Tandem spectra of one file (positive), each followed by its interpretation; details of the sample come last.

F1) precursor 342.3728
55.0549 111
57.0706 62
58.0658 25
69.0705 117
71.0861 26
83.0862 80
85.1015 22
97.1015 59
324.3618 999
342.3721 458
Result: Ion formula C22H48NO+; adduct and structure open. Eluted at 8.0 min.
Fragment ions: 55.0549 C4H7+ | 57.0706 C4H9+ | 69.0705 C5H9+ | 83.0862 C6H11+ | 97.1015 C7H13+ | 324.3618 C22H46N+ | 342.3721 C22H48NO+ (precursor)
Candidates for C22H47NO [M+H]+, with the chance of each: 1-aminodocosan-2-ol, CCCCCCCCCCCCCCCCCCCCC(O)CN: 0.12 | not listed: 0.88

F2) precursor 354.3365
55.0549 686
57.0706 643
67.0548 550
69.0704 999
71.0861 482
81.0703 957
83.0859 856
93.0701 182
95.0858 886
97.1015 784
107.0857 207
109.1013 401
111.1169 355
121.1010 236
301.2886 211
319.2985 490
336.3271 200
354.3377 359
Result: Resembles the [M+H]+ spectrum of FA 22:1 amide (m/z 338.3417); the precursor differs by +O. Ion C22H44NO2+, neutral C22H43NO2. Suggests an extra oxygen (hydroxylated or oxidized form). The link is tentative. Eluted at 8.0 min.
Fragment ions: 55.0549 C4H7+ | 57.0706 C4H9+ | 67.0548 C5H7+ | 69.0704 C5H9+ | 71.0861 C5H11+ | 81.0703 C6H9+ | 83.0859 C6H11+ | 93.0701 C7H9+ | 95.0858 C7H11+ | 97.1015 C7H13+ | 107.0857 C8H11+ | 109.1013 C8H13+ | 111.1169 C8H15+ | 121.1010 C9H13+ | 354.3377 C22H44NO2+ (precursor)

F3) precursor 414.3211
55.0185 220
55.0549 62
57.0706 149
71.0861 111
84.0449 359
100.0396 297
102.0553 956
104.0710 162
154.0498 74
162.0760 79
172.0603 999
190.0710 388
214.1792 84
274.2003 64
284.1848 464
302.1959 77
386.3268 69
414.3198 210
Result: Ion C23H44NO5+, likely [M+H]+ of C23H43NO5; structure open. Eluted at 8.1 min.
Fragment ions: 55.0185 C3H3O+ | 55.0549 C4H7+ | 57.0706 C4H9+ | 71.0861 C5H11+ | 84.0449 C4H6NO+ | 100.0396 C4H6NO2+ | 102.0553 C4H8NO2+ | 104.0710 C4H10NO2+ | 154.0498 C7H8NO3+ | 162.0760 C6H12NO4+ | 172.0603 C7H10NO4+ | 190.0710 C7H12NO5+ | 284.1848 C15H26NO4+ | 302.1959 C15H28NO5+ | 386.3268 C22H44NO4+ | 414.3198 C23H44NO5+ (precursor)

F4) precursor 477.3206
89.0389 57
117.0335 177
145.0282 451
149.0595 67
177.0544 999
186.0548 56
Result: Ion formula C28H45O6+; adduct and structure open. Class: Cinnamic acids and derivatives. Eluted at 8.1 min.
Fragment ions: 89.0389 C7H5+ | 117.0335 C8H5O+ | 145.0282 C9H5O2+ | 149.0595 C9H9O2+ | 177.0544 C10H9O3+

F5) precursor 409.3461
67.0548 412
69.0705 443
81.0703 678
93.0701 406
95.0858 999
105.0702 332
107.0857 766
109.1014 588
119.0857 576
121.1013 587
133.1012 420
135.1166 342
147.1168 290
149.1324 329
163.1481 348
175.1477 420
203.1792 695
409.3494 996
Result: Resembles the [M+H-H2O]+ spectrum of Dipterocarpol (CC(C)=CCCC(C)(O)C1CCC2(C)C1CCC1C3(C)CCC(=O)C(C)(C)C3CCC12C, m/z 425.3778); the precursor differs by -CH4. That gives C29H45O+. Eluted at 8.1 min.
Fragment ions: 67.0548 C5H7+ | 69.0705 C5H9+ | 81.0703 C6H9+ | 93.0701 C7H9+ | 95.0858 C7H11+ | 105.0702 C8H9+ | 107.0857 C8H11+ | 109.1014 C8H13+ | 119.0857 C9H11+ | 121.1013 C9H13+ | 133.1012 C10H13+ | 135.1166 C10H15+ | 147.1168 C11H15+ | 149.1324 C11H17+ | 163.1481 C12H19+ | 175.1477 C13H19+ | 203.1792 C15H23+ | 409.3494 C29H45O+ (precursor)

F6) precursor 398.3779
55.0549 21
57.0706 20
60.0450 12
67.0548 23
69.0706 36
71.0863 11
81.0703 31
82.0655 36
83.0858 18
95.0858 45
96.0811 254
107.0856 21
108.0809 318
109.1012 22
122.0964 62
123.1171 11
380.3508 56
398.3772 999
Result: Best ion formula, uncertain: C28H48N+. Eluted at 8.1 min.
Fragment ions: 55.0549 C4H7+ | 57.0706 C4H9+ | 67.0548 C5H7+ | 69.0706 C5H9+ | 81.0703 C6H9+ | 82.0655 C5H8N+ | 83.0858 C6H11+ | 95.0858 C7H11+ | 96.0811 C6H10N+ | 107.0856 C8H11+ | 108.0809 C7H10N+ | 109.1012 C8H13+ | 122.0964 C8H12N+ | 398.3772 C28H48N+ (precursor)
Candidates, with the chance of each: [C-]#[N+]C1CCC2(C)C(CCC3C2CCC2(C)C(C(C)CCCC(C)C)CCC32)C1 as [M+H]+: 0.09 | CN=C1C=C2CCC3C(CCC4(C)C(C(C)CCCC(C)C)CCC34)C2(C)CC1 as [M+H]+: 0.06 | Cc1cn(CCCCCCCCCCCCCCCC2CC3C=CC2C3)cc1C as [M+H]+: 0.05 | CC(C)CCCC(C)C1CCC2C3CCC4(C#N)CCCCC4(C)C3CCC12C as [M+H]+: 0.03 | CC(C)CCCC(C)C1CCC2C3C(C)CC4N(C)C(=O)CCC4(C)C3CCC12C as [M+H-H2O]+: 0.03 | not listed: 0.74

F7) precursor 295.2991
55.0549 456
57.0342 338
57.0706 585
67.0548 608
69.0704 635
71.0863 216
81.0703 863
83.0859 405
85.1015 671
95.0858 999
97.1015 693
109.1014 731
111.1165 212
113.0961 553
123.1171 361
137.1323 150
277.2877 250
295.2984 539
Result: Ion formula C20H39O+; adduct and structure open. Eluted at 8.1 min.
Fragment ions: 55.0549 C4H7+ | 57.0342 C3H5O+ | 57.0706 C4H9+ | 67.0548 C5H7+ | 69.0704 C5H9+ | 71.0863 C5H11+ | 81.0703 C6H9+ | 83.0859 C6H11+ | 85.1015 C6H13+ | 95.0858 C7H11+ | 97.1015 C7H13+ | 109.1014 C8H13+ | 111.1165 C8H15+ | 113.0961 C7H13O+ | 123.1171 C9H15+ | 137.1323 C10H17+ | 295.2984 C20H39O+ (precursor)

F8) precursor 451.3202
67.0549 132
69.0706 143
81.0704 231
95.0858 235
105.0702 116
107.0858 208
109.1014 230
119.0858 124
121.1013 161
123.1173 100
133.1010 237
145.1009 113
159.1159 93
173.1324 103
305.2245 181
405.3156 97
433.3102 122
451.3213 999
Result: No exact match. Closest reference: enoxolone, CC1(C(=O)O)CCC2(C)CCC3(C)C(=CC(=O)C4C5(C)CCC(O)C(C)(C)C5CCC43C)C2C1 ([M+H-H2O]+ 453.3363), shifted by -2.0157 (-H2). Ion formula C30H43O3+. The formula is firmer than the structure. Eluted at 8.2 min.
Fragment ions: 67.0549 C5H7+ | 69.0706 C5H9+ | 81.0704 C6H9+ | 95.0858 C7H11+ | 105.0702 C8H9+ | 107.0858 C8H11+ | 109.1014 C8H13+ | 119.0858 C9H11+ | 121.1013 C9H13+ | 123.1173 C9H15+ | 133.1010 C10H13+ | 145.1009 C11H13+ | 173.1324 C13H17+ | 405.3156 C29H41O+ | 433.3102 C30H41O2+ | 451.3213 C30H43O3+ (precursor)

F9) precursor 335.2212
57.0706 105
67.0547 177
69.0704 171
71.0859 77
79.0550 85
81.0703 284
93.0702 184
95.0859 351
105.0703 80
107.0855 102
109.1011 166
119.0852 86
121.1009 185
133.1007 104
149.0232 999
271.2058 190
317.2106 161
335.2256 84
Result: Ion C20H31O4+, likely [M+H]+ of C20H30O4; structure open. Eluted at 8.2 min.
Fragment ions: 57.0706 C4H9+ | 67.0547 C5H7+ | 69.0704 C5H9+ | 71.0859 C5H11+ | 79.0550 C6H7+ | 81.0703 C6H9+ | 93.0702 C7H9+ | 95.0859 C7H11+ | 105.0703 C8H9+ | 107.0855 C8H11+ | 109.1011 C8H13+ | 119.0852 C9H11+ | 121.1009 C9H13+ | 133.1007 C10H13+ | 149.0232 C8H5O3+ | 271.2058 C19H27O+ | 317.2106 C20H29O3+ | 335.2256 C20H31O4+ (precursor)

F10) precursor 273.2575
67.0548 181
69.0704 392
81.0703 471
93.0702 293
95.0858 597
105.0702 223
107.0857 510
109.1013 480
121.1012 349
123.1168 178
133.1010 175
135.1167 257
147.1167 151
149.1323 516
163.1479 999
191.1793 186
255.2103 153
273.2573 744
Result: Ion formula C20H33+; adduct and structure open. Eluted at 8.2 min.
Fragment ions: 67.0548 C5H7+ | 69.0704 C5H9+ | 81.0703 C6H9+ | 93.0702 C7H9+ | 95.0858 C7H11+ | 105.0702 C8H9+ | 107.0857 C8H11+ | 109.1013 C8H13+ | 121.1012 C9H13+ | 123.1168 C9H15+ | 133.1010 C10H13+ | 135.1167 C10H15+ | 147.1167 C11H15+ | 149.1323 C11H17+ | 163.1479 C12H19+ | 191.1793 C14H23+ | 273.2573 C20H33+ (precursor)

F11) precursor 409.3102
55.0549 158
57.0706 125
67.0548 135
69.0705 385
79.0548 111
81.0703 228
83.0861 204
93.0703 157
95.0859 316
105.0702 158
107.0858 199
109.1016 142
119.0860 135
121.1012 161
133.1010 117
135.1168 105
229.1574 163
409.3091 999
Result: Ion formula C28H41O2+; adduct and structure open. Eluted at 8.2 min.
Fragment ions: 55.0549 C4H7+ | 57.0706 C4H9+ | 67.0548 C5H7+ | 69.0705 C5H9+ | 79.0548 C6H7+ | 81.0703 C6H9+ | 83.0861 C6H11+ | 93.0703 C7H9+ | 95.0859 C7H11+ | 105.0702 C8H9+ | 107.0858 C8H11+ | 109.1016 C8H13+ | 119.0860 C9H11+ | 121.1012 C9H13+ | 133.1010 C10H13+ | 135.1168 C10H15+ | 409.3091 C28H41O2+ (precursor)

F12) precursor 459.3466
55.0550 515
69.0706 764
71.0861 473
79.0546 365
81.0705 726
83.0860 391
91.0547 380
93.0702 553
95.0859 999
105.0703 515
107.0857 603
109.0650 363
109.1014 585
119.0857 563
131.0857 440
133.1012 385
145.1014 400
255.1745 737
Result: Ion formula C29H47O4+; adduct and structure open. Eluted at 8.2 min.
Fragment ions: 55.0550 C4H7+ | 69.0706 C5H9+ | 71.0861 C5H11+ | 79.0546 C6H7+ | 81.0705 C6H9+ | 83.0860 C6H11+ | 91.0547 C7H7+ | 93.0702 C7H9+ | 95.0859 C7H11+ | 105.0703 C8H9+ | 107.0857 C8H11+ | 109.0650 C7H9O+ | 109.1014 C8H13+ | 119.0857 C9H11+ | 131.0857 C10H11+ | 133.1012 C10H13+ | 145.1014 C11H13+ | 255.1745 C18H23O+

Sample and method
Instrument: Q Exactive Plus
Study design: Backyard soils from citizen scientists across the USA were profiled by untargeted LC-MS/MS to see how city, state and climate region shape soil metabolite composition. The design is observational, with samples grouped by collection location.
Material: backyard soil
Method: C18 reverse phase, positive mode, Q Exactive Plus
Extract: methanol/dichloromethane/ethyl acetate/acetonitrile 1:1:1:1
Setting: city: Ladera Ranch
State: CA
Data set: Universtiy of Oklahoma USA soils 2019
